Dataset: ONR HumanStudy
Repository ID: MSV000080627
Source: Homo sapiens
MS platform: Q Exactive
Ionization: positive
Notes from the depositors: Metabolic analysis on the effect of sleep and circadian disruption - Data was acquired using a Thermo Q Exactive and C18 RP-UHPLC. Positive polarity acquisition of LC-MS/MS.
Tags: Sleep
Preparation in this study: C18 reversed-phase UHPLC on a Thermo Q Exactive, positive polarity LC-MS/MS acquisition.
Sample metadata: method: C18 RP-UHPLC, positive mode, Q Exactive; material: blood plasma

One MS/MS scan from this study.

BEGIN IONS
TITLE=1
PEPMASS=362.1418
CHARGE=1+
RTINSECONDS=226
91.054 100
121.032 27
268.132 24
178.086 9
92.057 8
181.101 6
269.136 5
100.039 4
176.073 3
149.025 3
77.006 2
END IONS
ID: Formula C19H23NO4S ([M+H]+), rings plus double bonds: 9. No structure assigned.
Peak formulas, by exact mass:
268.132: C17H18NO2+ (C2H6O2S lost)
181.101: C14H13+
178.086: C10H12NO2+
121.032: C4H9O2S+
100.039: C4H6NO2+
91.054: C7H7+
